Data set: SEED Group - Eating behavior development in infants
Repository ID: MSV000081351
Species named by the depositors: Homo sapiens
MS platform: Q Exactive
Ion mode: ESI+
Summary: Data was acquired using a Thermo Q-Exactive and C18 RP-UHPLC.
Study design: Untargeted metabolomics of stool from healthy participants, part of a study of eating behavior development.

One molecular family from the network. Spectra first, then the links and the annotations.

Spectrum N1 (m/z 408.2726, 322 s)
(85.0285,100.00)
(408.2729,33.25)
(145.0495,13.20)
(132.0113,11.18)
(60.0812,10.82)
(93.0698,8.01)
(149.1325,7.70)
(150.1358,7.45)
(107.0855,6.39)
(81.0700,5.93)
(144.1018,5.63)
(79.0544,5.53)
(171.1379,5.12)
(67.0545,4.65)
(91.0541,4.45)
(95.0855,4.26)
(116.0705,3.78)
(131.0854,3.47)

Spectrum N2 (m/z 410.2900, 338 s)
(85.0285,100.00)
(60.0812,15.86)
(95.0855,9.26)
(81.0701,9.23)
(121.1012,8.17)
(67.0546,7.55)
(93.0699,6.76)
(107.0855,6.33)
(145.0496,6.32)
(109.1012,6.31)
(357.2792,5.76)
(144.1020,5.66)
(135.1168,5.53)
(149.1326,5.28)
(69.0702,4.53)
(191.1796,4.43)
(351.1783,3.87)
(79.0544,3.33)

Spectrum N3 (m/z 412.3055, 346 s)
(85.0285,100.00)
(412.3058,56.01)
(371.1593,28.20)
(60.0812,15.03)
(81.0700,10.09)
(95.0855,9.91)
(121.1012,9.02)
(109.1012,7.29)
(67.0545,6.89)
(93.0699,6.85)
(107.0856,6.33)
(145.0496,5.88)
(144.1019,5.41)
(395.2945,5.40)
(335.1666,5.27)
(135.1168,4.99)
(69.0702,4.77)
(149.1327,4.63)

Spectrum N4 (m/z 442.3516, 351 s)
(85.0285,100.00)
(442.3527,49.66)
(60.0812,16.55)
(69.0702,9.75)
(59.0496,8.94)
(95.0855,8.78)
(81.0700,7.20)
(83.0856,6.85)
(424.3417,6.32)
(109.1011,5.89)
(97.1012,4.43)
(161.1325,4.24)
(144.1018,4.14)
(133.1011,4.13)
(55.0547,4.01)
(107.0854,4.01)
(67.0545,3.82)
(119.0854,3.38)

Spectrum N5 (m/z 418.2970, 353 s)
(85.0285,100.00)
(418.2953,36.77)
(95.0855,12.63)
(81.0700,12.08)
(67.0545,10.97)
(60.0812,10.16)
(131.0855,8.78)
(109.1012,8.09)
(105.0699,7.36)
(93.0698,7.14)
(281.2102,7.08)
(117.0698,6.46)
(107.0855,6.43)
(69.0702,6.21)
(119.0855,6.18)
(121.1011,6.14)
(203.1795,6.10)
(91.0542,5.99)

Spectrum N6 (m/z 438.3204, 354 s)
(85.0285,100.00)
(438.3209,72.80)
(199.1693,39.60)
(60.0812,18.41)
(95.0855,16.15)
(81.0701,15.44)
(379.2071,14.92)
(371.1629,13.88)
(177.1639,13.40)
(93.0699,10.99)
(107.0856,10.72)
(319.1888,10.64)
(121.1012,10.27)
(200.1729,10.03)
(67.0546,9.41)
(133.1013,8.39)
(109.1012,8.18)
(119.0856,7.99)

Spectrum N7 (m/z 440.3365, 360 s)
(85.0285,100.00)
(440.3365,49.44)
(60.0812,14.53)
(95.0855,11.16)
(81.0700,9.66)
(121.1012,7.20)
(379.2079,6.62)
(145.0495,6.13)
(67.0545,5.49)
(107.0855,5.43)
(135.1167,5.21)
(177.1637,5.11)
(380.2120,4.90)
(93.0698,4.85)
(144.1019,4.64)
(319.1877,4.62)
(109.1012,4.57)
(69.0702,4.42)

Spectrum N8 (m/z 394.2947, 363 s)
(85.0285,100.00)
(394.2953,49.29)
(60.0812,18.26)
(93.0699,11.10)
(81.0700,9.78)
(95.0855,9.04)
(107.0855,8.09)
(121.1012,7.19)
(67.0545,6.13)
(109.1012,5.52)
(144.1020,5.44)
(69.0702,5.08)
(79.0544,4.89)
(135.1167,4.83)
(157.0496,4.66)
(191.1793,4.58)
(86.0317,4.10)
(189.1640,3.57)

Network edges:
N2 = N8 +O (15.9952)
N4 = N8 +C2H8O (48.0569)
N3 = N8 +H2O (18.0108)
N5 = N8 +C2 (24.0023)
N6 = N8 +C2H4O (44.0257)
N7 = N2 +C2H6 (30.0465)
N2 = N1 +H2 (2.0174)

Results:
N8: Fragments are those of a acylcarnitine. Mass fits CAR 16:3, C23H39NO4, as [M+H]+.
N2: Main product ions: 121.1012 C9H13+, 95.0855 C7H11+, 85.0285 C4H5O2+, 81.0701 C6H9+, 67.0546 C5H7+, 60.0812 C3H10N+. Level 3: CAR 16:3;O | C23H39NO5 | [M+H]+.
N4: CAR 18:1;O, C25H47NO5, [M+H]+; acylcarnitine by its class-specific fragments.
N3: CAR 16:2;O, C23H41NO5, [M+H]+; acylcarnitine by its class-specific fragments.
N5: Fragments: 95.0855 C7H11+, 85.0285 C4H5O2+, 81.0700 C6H9+. [M+H]+ of CAR 18:5, C25H39NO4 (rule-based lipid annotation). The chain is known only by its carbons and double bonds.
N6: [M+H]+ of CAR 18:3;O, C25H43NO5 (rule-based lipid annotation).
N7: [M+H]+ of CAR 18:2;O, C25H45NO5 (rule-based lipid annotation).
N1: CAR 16:4;O, C23H37NO5, [M+H]+; acylcarnitine by its class-specific fragments.
